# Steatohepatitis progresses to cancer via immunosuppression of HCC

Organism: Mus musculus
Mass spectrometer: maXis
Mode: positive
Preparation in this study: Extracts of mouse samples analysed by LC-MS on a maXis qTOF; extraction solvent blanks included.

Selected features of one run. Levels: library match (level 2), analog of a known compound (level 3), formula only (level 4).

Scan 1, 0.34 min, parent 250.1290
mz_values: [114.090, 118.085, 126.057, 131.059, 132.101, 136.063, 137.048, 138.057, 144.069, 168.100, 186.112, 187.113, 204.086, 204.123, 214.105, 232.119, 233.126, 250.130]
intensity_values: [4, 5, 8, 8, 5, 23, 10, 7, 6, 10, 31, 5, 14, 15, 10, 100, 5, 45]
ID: Likely formula C10H19NO6 ([M+H]+, ion C10H20NO6+).
Candidates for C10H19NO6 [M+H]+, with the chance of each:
0.23 CC(C)C(NCC(=O)C(O)C(O)CO)C(=O)O
0.09 O=C(O)C1CCCN1CC(O)C(O)C(O)CO
0.04 Conagenin, CC(O)C(C)C(O)C(=O)NC(C)(CO)C(=O)O
0.64 not listed

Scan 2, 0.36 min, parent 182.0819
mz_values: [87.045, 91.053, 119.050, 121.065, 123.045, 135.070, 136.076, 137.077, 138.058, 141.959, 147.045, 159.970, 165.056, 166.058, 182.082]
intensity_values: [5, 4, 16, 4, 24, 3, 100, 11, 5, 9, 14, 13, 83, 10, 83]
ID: C9H11NO3, [M+H]+: Tyrosine or an isomer (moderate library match). NC(Cc1ccc(O)cc1)C(=O)O

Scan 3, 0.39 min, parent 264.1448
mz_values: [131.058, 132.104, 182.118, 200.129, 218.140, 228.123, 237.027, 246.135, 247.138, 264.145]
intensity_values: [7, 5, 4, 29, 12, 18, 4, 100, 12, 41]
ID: Likely formula C11H21NO6 ([M+H]+, ion C11H22NO6+).
Candidates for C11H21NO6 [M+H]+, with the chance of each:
0.19 CC(C)CC(NCC(=O)C(O)C(O)CO)C(=O)O
0.11 CC(C)CC(NCC1(O)OCC(O)C1O)C(=O)O (in silico)
0.04 CCC(C)C(NCC(=O)C(O)C(O)CO)C(=O)O
0.66 not listed

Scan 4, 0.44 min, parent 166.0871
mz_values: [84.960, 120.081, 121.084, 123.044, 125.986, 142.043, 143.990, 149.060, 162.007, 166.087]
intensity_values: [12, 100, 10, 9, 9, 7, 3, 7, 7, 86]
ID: Likely formula C9H11NO2 ([M+H]+, ion C9H12NO2+).
Candidates, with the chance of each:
0.07 Phenylalanine, NC(Cc1ccccc1)C(=O)O as [M+H]+
0.06 Cinnamic acid, O=C(O)C=Cc1ccccc1 as [M+NH4]+
0.87 not listed

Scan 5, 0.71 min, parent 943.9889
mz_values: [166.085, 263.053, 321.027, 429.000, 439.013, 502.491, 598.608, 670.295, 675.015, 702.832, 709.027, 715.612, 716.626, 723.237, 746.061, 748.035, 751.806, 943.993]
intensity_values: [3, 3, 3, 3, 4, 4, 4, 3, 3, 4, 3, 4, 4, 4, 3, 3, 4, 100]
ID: No confident match or formula.

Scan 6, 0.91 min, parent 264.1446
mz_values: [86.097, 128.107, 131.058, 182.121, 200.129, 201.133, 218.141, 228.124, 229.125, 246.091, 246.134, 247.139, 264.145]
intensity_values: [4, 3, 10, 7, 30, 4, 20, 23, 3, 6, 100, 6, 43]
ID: Likely formula C11H21NO6 ([M+H]+, ion C11H22NO6+).
Candidates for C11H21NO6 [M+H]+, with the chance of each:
0.19 CC(C)CC(NCC(=O)C(O)C(O)CO)C(=O)O
0.11 CC(C)CC(NCC1(O)OCC(O)C1O)C(=O)O (in silico)
0.04 CCC(C)C(NCC(=O)C(O)C(O)CO)C(=O)O
0.66 not listed

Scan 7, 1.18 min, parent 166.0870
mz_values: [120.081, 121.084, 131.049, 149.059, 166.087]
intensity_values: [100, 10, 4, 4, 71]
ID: Phenylalanine, C9H11NO2, [M+H]+, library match (level 2). SMILES NC(Cc1ccccc1)C(=O)O Stereochemistry is not determined.

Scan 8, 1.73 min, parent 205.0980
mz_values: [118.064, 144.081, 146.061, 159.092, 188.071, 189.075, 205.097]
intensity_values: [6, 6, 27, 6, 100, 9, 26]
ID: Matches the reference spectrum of Tryptophan. Formula C11H12N2O2, ion [M+H]+, structure NC(Cc1c[nH]c2ccccc12)C(=O)O. The isomer O=C(O)CNCc1c[nH]c2ccccc12 fits about as well.

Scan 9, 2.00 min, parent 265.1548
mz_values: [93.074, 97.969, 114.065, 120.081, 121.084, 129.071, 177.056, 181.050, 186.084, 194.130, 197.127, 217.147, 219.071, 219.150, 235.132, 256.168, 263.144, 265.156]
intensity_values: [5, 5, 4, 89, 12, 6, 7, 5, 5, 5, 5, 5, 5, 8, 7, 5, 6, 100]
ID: Likely formula C14H20N2O3 ([M+H]+, ion C14H21N2O3+). Class: Carboxylic acids and derivatives.
Candidates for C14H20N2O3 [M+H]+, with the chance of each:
0.21 Phenylalanylvaline, CC(C)C(NC(=O)C(N)Cc1ccccc1)C(=O)O
0.79 not listed

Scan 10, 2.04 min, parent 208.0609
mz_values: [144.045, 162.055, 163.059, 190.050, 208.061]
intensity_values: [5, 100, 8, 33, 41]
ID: Ion formula C10H10NO4+; adduct and structure open.

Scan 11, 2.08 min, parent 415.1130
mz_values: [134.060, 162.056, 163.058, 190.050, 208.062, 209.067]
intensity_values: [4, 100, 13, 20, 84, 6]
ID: Ion formula C20H19N2O8+; adduct and structure open.

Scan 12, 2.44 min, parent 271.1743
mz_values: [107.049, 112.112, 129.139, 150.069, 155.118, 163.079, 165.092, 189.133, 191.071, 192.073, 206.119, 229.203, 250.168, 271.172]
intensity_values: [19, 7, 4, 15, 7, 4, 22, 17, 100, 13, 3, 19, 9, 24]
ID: Not annotated.

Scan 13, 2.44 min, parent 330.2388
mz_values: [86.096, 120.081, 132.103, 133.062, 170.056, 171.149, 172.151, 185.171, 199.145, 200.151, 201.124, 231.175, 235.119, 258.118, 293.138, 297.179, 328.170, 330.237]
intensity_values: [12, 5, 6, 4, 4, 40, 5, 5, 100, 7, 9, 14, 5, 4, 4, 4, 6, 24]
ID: Likely formula C16H31N3O4 ([M+H]+, ion C16H32N3O4+).
Candidates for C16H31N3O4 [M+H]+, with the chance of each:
0.16 Val-Val-Ile, CCC(C)C(NC(=O)C(NC(=O)C(N)C(C)C)C(C)C)C(=O)O
0.12 Val-Val-Leu, CC(C)CC(NC(=O)C(NC(=O)C(N)C(C)C)C(C)C)C(=O)O
0.72 not listed

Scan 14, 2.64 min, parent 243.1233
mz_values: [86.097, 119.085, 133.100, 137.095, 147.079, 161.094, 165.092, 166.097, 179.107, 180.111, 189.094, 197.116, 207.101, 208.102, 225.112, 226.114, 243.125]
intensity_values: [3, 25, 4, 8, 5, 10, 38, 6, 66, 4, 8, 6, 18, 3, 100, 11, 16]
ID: Likely formula C12H18O5 ([M+H]+, ion C12H19O5+).
Candidates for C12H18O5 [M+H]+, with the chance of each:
0.10 O=C(O)CCC12CCCCC1(O)OC(=O)CC2
0.09 O=C(O)CCC1(CCC(=O)O)CCCCC1=O
0.07 O=C(O)CCCCC1C(=O)CCC1CC(=O)O (in silico)
0.05 CC1CCC(CC(=O)O)C(CCC(=O)O)C1=O
0.04 3-[3-(2-carboxyethyl)-2-oxocyclohexyl]propanoic acid, O=C(O)CCC1CCCC(CCC(=O)O)C1=O
0.65 not listed

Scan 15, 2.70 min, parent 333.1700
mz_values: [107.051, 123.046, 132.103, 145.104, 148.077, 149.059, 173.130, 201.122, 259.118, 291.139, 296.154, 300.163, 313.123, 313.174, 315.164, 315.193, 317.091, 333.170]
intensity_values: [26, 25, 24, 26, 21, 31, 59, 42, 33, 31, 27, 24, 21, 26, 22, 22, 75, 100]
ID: Unassigned.

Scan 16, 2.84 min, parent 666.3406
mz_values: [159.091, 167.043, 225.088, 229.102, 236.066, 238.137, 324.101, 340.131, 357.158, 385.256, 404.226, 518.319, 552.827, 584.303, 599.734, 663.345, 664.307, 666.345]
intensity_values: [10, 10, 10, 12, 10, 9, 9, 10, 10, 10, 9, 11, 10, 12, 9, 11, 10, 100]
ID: Not annotated.

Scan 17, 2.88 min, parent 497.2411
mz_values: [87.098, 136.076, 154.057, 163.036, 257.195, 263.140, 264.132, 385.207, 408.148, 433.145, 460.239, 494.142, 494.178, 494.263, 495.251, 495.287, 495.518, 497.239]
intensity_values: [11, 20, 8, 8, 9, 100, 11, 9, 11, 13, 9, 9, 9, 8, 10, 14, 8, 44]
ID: No annotation.

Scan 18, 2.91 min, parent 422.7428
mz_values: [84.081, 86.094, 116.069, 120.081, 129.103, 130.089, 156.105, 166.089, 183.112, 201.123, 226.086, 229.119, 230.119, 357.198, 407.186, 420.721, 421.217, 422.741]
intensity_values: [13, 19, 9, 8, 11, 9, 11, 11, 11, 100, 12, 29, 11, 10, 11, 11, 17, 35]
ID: No confident match or formula.

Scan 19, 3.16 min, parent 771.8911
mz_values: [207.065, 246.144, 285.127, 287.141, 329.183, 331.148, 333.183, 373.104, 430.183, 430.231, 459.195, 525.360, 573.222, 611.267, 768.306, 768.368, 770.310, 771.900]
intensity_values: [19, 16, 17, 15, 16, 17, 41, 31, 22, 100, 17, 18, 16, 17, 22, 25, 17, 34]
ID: Unknown.

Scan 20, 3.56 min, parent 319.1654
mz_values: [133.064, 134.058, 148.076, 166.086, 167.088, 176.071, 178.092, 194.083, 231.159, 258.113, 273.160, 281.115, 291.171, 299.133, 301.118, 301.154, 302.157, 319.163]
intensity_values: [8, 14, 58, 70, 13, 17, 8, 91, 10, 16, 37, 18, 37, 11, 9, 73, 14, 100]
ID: Likely formula C17H22N2O4 ([M+H]+, ion C17H23N2O4+).

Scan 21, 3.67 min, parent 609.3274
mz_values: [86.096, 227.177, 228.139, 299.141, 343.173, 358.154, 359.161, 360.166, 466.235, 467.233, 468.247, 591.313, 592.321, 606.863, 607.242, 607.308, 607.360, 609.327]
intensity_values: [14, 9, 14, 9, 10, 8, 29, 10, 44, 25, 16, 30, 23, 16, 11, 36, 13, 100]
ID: Likely formula C33H44N4O7 ([M+H]+, ion C33H45N4O7+). Class: Tetrapyrroles and derivatives.

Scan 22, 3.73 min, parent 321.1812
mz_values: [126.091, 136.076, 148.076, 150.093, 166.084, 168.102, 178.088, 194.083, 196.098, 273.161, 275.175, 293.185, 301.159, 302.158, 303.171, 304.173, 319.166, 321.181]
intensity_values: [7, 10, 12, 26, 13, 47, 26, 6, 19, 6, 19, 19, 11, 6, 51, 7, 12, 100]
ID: Likely formula C17H24N2O4 ([M+H]+, ion C17H25N2O4+).

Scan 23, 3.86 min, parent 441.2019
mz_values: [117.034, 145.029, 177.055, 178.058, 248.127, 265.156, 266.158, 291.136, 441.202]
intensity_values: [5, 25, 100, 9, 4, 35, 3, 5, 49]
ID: [M+H]+ of Diferuloyl putrescine (C24H28N2O6); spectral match. COc1cc(C=CC(=O)NCCCCNC(=O)C=Cc2ccc(O)c(OC)c2)ccc1O

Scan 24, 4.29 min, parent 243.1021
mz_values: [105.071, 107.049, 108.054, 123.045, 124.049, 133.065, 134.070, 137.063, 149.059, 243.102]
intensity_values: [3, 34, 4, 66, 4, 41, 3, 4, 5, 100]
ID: [M+H]+ of Equol (C15H14O3); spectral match. Oc1ccc(C2COc3cc(O)ccc3C2)cc1 No standard was run, so an isomer is possible.

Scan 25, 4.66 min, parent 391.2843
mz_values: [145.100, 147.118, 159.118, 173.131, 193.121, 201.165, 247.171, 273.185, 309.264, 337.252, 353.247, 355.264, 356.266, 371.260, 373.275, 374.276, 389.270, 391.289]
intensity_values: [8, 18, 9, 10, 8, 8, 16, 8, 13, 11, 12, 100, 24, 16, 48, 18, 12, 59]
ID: Ion formula C24H39O4+; adduct and structure open.

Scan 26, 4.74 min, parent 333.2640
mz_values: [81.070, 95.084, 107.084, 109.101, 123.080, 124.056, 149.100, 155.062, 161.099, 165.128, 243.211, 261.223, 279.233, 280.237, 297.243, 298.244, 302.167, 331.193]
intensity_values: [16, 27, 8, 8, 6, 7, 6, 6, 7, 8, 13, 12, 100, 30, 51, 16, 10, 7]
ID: Likely formula C18H36O5 ([M+H]+, ion C18H37O5+). Class: Fatty Acyls.

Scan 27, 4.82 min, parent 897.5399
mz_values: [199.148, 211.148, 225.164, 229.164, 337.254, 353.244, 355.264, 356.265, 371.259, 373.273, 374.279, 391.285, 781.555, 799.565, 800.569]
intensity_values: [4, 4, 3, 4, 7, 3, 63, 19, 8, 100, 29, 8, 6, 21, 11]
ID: No annotation.

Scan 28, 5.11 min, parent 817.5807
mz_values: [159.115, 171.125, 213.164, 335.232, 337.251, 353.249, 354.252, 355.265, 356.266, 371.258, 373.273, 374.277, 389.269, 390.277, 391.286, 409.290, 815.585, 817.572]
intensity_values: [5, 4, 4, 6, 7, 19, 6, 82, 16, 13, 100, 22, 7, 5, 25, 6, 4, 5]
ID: Ion formula C48H81O10+; adduct and structure open.
Candidates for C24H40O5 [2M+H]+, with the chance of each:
0.30 Muricholic acid, CC(CCC(=O)O)C1CCC2C3C(O)C(O)C4CC(O)CCC4(C)C3CCC12C
0.04 3beta,5alpha,6beta-Trihydroxycholan-24-oic Acid, CC(CCC(=O)O)C1CCC2C3CC(O)C4(O)CC(O)CCC4(C)C3CCC12C
0.03 1beta,3alpha,7alpha-Trihydroxy-5beta-cholan-24-oic Acid, CC(CCC(=O)O)C1CCC2C3C(O)CC4CC(O)CC(O)C4(C)C3CCC12C
0.63 not listed

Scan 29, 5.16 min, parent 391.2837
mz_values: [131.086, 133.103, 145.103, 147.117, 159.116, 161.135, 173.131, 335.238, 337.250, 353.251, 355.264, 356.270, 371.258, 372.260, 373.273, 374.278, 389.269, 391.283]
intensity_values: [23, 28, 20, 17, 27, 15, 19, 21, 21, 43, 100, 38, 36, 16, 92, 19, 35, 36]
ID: Ion formula C24H39O4+; adduct and structure open.
